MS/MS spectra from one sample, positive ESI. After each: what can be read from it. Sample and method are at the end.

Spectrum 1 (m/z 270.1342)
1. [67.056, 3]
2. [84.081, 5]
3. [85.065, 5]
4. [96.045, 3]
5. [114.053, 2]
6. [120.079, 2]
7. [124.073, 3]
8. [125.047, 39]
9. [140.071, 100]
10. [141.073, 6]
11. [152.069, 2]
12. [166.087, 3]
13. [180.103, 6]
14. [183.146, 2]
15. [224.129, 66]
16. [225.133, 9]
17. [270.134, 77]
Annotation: Ion formula probably C13H20NO5+. It comes off at 50 s.
Assigned peaks: 270.134 C13H20NO5+ (precursor); 224.129 C12H18NO3+ loss of CH2O2; 180.103 C10H14NO2+ loss of C3H6O3; 140.071 C7H10NO2+; 125.047 C6H7NO2+•; 85.065 C5H9O+; 84.081 C5H10N+

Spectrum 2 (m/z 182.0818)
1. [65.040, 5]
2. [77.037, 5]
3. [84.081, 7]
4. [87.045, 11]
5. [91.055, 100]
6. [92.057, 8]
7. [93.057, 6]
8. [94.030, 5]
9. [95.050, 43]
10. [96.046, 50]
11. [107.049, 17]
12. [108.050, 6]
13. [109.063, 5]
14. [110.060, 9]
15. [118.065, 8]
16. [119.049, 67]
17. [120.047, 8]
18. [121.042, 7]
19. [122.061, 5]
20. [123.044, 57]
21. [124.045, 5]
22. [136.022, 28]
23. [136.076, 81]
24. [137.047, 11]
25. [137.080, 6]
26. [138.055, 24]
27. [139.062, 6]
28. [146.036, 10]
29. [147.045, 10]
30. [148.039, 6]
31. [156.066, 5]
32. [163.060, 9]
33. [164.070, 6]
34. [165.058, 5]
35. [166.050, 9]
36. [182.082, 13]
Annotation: C9H11NO3, [M+H]+: Tyrosine or an isomer (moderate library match). NC(Cc1ccc(O)cc1)C(=O)O. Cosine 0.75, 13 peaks. It comes off at 18 s.
Assigned peaks: 182.082 C9H12NO3+ (precursor); 147.045 C9H7O2+ loss of H2O + NH3; 136.076 C8H10NO+ loss of CH2O2; 123.044 C7H7O2+ loss of C2H5NO; 119.049 C8H7O+ loss of CH5NO2; 118.065 C8H8N+ loss of CH2O2 + H2O; 107.049 C7H7O+ loss of C2H5NO2; 95.050 C6H7O+ loss of C3H5NO2; 91.055 C7H7+ loss of C2H5NO3

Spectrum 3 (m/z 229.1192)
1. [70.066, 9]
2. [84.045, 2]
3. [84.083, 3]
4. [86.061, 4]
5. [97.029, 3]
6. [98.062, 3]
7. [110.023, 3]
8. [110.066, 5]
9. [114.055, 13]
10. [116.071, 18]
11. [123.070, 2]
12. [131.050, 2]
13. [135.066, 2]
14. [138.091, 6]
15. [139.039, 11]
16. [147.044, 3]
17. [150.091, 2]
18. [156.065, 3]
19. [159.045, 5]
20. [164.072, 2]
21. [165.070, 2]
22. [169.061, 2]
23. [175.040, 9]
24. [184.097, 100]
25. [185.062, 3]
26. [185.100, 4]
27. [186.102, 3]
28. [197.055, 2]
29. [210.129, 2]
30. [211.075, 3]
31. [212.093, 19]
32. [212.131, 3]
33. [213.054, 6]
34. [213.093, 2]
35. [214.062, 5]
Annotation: Ion C10H17N2O4+, likely [M+H]+ of C10H16N2O4; structure open. It comes off at 32 s.
Assigned peaks: 212.093 C10H14NO4+ loss of NH3; 184.097 C9H14NO3+ loss of CH3NO; 139.039 C7H7O3+ loss of C3H10N2O; 138.091 C8H12NO+ loss of C2H5NO3; 116.071 C5H10NO2+; 114.055 C5H8NO2+; 70.066 C4H8N+
Chance of each structure for C10H16N2O4 [M+H]+: 0.22 NC(=O)CCCC(=O)N1CCCC1C(=O)O (in silico); 0.04 CC(CC(N)=O)C(=O)N1CCCC1C(=O)O; 0.74 not listed

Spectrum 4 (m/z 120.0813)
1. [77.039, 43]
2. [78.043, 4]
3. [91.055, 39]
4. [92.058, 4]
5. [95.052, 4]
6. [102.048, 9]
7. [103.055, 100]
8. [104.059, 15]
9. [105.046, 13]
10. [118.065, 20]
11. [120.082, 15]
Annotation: Composition C8H10N+; not identified further. It comes off at 28 s.
Assigned peaks: 120.082 C8H10N+ (precursor); 103.055 C8H7+ loss of NH3; 91.055 C7H7+ loss of CH3N; 77.039 C6H5+ loss of C2H5N

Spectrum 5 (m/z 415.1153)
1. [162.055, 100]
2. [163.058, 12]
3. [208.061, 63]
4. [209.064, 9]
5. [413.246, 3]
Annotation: Composition C20H19N2O8+; not identified further. It comes off at 86 s.
Assigned peaks: 208.061 C10H10NO4+; 162.055 C9H8NO2+

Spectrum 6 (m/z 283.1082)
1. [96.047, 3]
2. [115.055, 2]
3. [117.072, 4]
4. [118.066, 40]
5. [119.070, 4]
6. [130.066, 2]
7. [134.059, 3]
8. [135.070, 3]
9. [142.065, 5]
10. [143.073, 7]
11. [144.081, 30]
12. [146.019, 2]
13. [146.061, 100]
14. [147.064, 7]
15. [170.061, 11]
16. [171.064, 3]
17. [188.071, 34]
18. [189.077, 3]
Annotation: Composition C16H15N2O3+; not identified further. It comes off at 143 s.
Assigned peaks: 188.071 C11H10NO2+ loss of C5H5NO; 170.061 C11H8NO+; 146.061 C9H8NO+; 144.081 C10H10N+; 142.065 C10H8N+; 118.066 C8H8N+
Chance of each structure for C16H15N2O3 [M]+: 0.23 O=C(O)C(Cc1c[nH]c2ccccc12)[n+]1cccc(O)c1 (in silico); 0.77 not listed

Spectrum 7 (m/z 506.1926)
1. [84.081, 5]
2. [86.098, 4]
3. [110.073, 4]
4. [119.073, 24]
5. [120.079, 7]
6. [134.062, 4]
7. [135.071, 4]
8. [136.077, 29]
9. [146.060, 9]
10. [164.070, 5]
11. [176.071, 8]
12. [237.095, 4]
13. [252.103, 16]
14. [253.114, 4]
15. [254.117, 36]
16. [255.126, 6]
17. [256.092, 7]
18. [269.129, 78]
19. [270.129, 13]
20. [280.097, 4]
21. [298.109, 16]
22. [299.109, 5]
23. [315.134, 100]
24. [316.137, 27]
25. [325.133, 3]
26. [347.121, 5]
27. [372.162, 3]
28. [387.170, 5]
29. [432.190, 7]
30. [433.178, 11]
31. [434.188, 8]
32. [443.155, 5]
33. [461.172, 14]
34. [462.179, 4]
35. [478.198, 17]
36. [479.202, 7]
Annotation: Ion C27H28N3O7+, likely [M+H]+ of C27H27N3O7; structure open. Class: Carboxylic acids and derivatives. It comes off at 162 s.
Assigned peaks: 478.198 C26H28N3O6+ loss of CO; 461.172 C26H25N2O6+ loss of CH3NO; 433.178 C25H25N2O5+ loss of C2H3NO2; 387.170 C24H23N2O3+; 315.134 C17H19N2O4+; 298.109 C17H16NO4+; 269.129 C16H17N2O2+; 254.117 C16H16NO2+; 252.103 C16H14NO2+; 176.071 C10H10NO2+; 146.060 C9H8NO+; 136.077 C8H10NO+; 119.073 C8H9N+•; 84.081 C5H10N+
Chance of each structure for C27H27N3O7 [M+H]+: 0.14 NC1Cc2ccc(O)c(c2)Oc2ccc(cc2)CC(C(=O)O)NC(=O)C(Cc2ccc(O)cc2)NC1=O (in silico); 0.03 NC1Cc2ccc(cc2)Oc2cc(ccc2O)CC(C(=O)O)N=C(O)C(Cc2ccc(O)cc2)N=C1O (in silico); 0.83 not listed

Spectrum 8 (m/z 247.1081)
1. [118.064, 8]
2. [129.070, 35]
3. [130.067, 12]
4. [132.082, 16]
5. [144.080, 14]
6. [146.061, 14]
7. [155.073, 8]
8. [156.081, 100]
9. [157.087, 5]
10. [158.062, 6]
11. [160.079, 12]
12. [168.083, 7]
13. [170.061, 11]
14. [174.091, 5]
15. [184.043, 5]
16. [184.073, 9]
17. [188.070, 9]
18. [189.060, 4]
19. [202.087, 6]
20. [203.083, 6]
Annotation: Ion C13H15N2O3+, likely [M+H]+ of C13H14N2O3; structure open. It comes off at 77 s.
Assigned peaks: 203.083 C11H11N2O2+ loss of C2H4O; 202.087 C12H12NO2+ loss of CH3NO; 188.070 C11H10NO2+ loss of C2H5NO; 174.091 C11H12NO+ loss of C2H3NO2; 170.061 C11H8NO+ loss of C2H7NO2; 158.062 C10H8NO+ loss of C3H7NO2; 156.081 C11H10N+ loss of C2H5NO3; 146.061 C9H8NO+; 129.070 C10H9+
Chance of each structure for C13H14N2O3 [M+H]+: 0.38 O=C(O)C1Cc2c([nH]c3ccccc23)C(CO)N1; 0.04 3-(2-acetyl-1H-indol-3-yl)-2-aminopropanoic acid, CC(=O)c1[nH]c2ccccc2c1CC(N)C(=O)O; 0.03 3-(3-acetylindol-3-yl)-2-aminopropanoic acid, CC(=O)C1(CC(N)C(=O)O)C=Nc2ccccc21; 0.55 not listed

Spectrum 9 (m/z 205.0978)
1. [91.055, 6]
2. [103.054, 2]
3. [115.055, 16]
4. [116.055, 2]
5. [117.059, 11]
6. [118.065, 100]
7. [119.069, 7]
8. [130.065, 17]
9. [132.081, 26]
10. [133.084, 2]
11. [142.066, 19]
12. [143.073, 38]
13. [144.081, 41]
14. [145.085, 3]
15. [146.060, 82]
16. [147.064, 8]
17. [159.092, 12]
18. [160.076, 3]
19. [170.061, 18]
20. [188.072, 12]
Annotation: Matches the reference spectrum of Tryptophan. Formula C11H12N2O2, ion [M+H]+, structure NC(Cc1c[nH]c2ccccc12)C(=O)O. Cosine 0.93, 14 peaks. It comes off at 50 s.
Assigned peaks: 188.072 C11H10NO2+ loss of NH3; 170.061 C11H8NO+ loss of H2O + NH3; 159.092 C10H11N2+ tryptophan immonium; 146.060 C9H8NO+ loss of C2H5NO; 144.081 C10H10N+ loss of CH3NO2; 143.073 C10H9N+•; 142.066 C10H8N+ loss of CH5NO2; 132.081 C9H10N+ loss of C2H3NO2; 130.065 C9H8N+ indolylmethyl (quinolinium); 118.065 C8H8N+ loss of C3H5NO2; 115.055 C9H7+ loss of C2H6N2O2; 91.055 C7H7+

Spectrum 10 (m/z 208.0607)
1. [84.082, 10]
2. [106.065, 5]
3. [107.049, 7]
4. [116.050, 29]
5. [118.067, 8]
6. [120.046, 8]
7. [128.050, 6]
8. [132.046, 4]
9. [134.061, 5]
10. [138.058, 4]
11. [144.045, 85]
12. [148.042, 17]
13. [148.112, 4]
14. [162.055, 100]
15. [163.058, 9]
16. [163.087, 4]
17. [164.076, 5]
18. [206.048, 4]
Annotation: Ion C10H10NO4+, likely [M+H]+ of C10H9NO4; structure open. It comes off at 40 s.
Assigned peaks: 162.055 C9H8NO2+ loss of CH2O2; 144.045 C9H6NO+ loss of CH2O2 + H2O; 134.061 C8H8NO+ loss of C2H2O3; 132.046 C8H6NO+ loss of C2H4O3; 128.050 C9H6N+ loss of CH4O4; 116.050 C8H6N+ loss of C2H4O4; 107.049 C7H7O+; 106.065 C7H8N+
Chance of each structure for C10H9NO4 [M+H]+: 0.14 2-(7-hydroxy-2-oxo-1,3-dihydroindol-3-yl)acetic acid, O=C(O)CC1C(=O)Nc2c(O)cccc21; 0.05 2-(6-hydroxy-2-oxo-1,3-dihydroindol-3-yl)acetic acid, O=C(O)CC1C(=O)Nc2cc(O)ccc21; 0.03 2-(5-hydroxy-2-oxo-1,3-dihydroindol-3-yl)acetic acid, O=C(O)CC1C(=O)Nc2ccc(O)cc21 (in silico); 0.78 not listed

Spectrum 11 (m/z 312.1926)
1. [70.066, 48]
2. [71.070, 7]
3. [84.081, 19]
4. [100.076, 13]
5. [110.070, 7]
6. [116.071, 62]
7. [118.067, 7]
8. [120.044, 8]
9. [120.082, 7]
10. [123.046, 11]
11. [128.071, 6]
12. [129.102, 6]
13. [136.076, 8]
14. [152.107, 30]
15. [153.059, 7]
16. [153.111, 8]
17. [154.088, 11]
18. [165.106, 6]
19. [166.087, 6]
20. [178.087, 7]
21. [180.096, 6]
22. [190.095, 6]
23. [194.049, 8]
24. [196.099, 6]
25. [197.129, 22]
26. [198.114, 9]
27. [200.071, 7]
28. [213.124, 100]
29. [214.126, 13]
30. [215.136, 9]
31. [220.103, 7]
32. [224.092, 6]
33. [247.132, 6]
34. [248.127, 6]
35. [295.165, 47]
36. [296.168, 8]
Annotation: Ion C15H26N3O4+, likely [M+H]+ of C15H25N3O4; structure open. It comes off at 43 s.
Assigned peaks: 224.092 C11H14NO4+ loss of C4H12N2; 213.124 C10H17N2O3+ loss of C5H9NO; 198.114 C10H16NO3+; 197.129 C10H17N2O2+; 178.087 C10H12NO2+; 166.087 C9H12NO2+; 152.107 C9H14NO+; 136.076 C8H10NO+; 129.102 C6H13N2O+; 128.071 C6H10NO2+; 120.082 C8H10N+; 120.044 C7H6NO+; 116.071 C5H10NO2+; 100.076 C5H10NO+; 84.081 C5H10N+; 70.066 C4H8N+
Chance of each structure for C15H25N3O4 [M+H]+: 0.47 Val-pro-pro, CC(C)C(N)C(=O)N1CCCC1C(=O)N1CCCC1C(=O)O; 0.06 Pro-Val-Pro, CC(C)C(NC(=O)C1CCCN1)C(=O)N1CCCC1C(=O)O; 0.47 not listed

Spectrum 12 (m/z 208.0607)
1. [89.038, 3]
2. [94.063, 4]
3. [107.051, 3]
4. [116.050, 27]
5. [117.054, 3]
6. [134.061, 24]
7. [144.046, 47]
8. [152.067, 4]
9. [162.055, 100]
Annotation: Ion C10H10NO4+, likely [M+H]+ of C10H9NO4; structure open. It comes off at 126 s.
Assigned peaks: 162.055 C9H8NO2+ loss of CH2O2; 144.046 C9H6NO+ loss of CH2O2 + H2O; 134.061 C8H8NO+ loss of C2H2O3; 116.050 C8H6N+ loss of C2H4O4
Chance of each structure for C10H9NO4 [M+H]+: 0.14 2-(7-hydroxy-2-oxo-1,3-dihydroindol-3-yl)acetic acid, O=C(O)CC1C(=O)Nc2c(O)cccc21; 0.05 2-(6-hydroxy-2-oxo-1,3-dihydroindol-3-yl)acetic acid, O=C(O)CC1C(=O)Nc2cc(O)ccc21; 0.03 2-(5-hydroxy-2-oxo-1,3-dihydroindol-3-yl)acetic acid, O=C(O)CC1C(=O)Nc2ccc(O)cc21 (in silico); 0.78 not listed

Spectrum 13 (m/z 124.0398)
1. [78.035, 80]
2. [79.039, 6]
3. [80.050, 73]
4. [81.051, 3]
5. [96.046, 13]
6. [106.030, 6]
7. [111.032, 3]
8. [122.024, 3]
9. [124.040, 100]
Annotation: C6H5NO2, seen as [M+H]+. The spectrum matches nicotinic acid, O=C(O)c1cccnc1 (MSI level 2). The isomer Isonicotinic acid (O=C(O)c1ccncc1) fits about as well. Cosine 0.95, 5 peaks. It comes off at 17 s.
Assigned peaks: 124.040 C6H6NO2+ (precursor); 106.030 C6H4NO+ loss of H2O; 80.050 C5H6N+ loss of CO2; 78.035 C5H4N+ loss of CH2O2

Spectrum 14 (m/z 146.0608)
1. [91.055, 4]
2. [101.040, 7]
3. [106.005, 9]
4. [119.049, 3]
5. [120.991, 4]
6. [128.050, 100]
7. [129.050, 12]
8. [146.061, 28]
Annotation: Composition C9H8NO+; not identified further. Class: Isoquinolines and derivatives. It comes off at 173 s.
Assigned peaks: 146.061 C9H8NO+ (precursor); 128.050 C9H6N+ loss of H2O

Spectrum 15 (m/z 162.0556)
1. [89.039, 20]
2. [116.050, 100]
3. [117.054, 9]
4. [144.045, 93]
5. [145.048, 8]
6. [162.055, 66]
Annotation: Composition C9H8NO2+; not identified further. It comes off at 149 s.
Assigned peaks: 162.055 C9H8NO2+ (precursor); 144.045 C9H6NO+ loss of H2O; 116.050 C8H6N+ loss of CH2O2; 89.039 C7H5+ loss of C2H3NO2

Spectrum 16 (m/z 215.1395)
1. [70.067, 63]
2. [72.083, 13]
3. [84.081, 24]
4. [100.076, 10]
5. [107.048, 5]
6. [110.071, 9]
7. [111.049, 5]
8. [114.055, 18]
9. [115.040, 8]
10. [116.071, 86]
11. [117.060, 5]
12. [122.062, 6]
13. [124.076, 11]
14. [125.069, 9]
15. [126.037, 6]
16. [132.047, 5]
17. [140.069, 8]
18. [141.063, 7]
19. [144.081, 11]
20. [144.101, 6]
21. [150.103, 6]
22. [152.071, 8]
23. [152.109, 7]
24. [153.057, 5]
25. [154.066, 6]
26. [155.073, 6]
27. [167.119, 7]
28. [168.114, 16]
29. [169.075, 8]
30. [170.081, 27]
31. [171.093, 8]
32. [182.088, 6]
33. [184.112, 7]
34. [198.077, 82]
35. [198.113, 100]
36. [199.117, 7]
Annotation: Ion C10H19N2O3+, likely [M+H]+ of C10H18N2O3; structure open. Class: Carboxylic acids and derivatives. It comes off at 24 s.
Assigned peaks: 198.113 C10H16NO3+ loss of NH3; 170.081 C8H12NO3+ loss of C2H7N; 167.119 C9H15N2O+ loss of CH4O2; 152.071 C8H10NO2+ loss of C2H9NO; 144.081 C10H10N+ loss of H9NO3; 124.076 C7H10NO+ loss of C3H9NO2; 116.071 C5H10NO2+ loss of C5H9NO; 115.040 C5H7O3+; 114.055 C5H8NO2+; 100.076 C5H10NO+; 84.081 C5H10N+
Chance of each structure for C10H18N2O3 [M+H]+: 0.19 1-(5-aminopentanoyl)pyrrolidine-2-carboxylic acid, NCCCCC(=O)N1CCCC1C(=O)O (in silico); 0.81 not listed

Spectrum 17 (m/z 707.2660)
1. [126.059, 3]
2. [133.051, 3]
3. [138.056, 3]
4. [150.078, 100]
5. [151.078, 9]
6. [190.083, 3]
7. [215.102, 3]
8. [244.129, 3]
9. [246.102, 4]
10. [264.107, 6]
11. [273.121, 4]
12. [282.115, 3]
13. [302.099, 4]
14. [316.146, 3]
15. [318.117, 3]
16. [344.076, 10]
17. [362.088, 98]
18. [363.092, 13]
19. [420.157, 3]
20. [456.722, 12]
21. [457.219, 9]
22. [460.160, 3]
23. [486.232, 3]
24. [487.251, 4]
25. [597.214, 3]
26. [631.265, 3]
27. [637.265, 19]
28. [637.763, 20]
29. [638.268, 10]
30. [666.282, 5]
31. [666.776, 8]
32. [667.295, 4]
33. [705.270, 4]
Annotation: Unknown. It comes off at 151 s.

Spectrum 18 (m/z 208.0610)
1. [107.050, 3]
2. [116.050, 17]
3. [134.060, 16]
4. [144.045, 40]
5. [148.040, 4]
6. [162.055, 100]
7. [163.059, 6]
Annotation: Composition C10H10NO4+; not identified further. Class: Indoles and derivatives. It comes off at 82 s.
Assigned peaks: 162.055 C9H8NO2+ loss of CH2O2; 144.045 C9H6NO+ loss of CH2O2 + H2O; 134.060 C8H8NO+ loss of C2H2O3; 116.050 C8H6N+ loss of C2H4O4

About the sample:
Organism or sample type: Mus musculus
Acquired on: maXis
Study design: Fecal metabolomics of mice in a study of how CRTAM modulation affects the balance between gut microbiota and the mucosal immune system, at baseline and during enteric Salmonella infection. Fecal samples were collected from individual mice at several days around infection, alongside extraction blanks.
Method: C18 reverse phase, positive ESI, Bruker maXis Impact
Treatment: Salmonella infection
Extract: 50% methanol
Health: healthy
Sex: male
Time: day 10
Material: feces
Project: SEED - Mouse Fecal Samples
Accession: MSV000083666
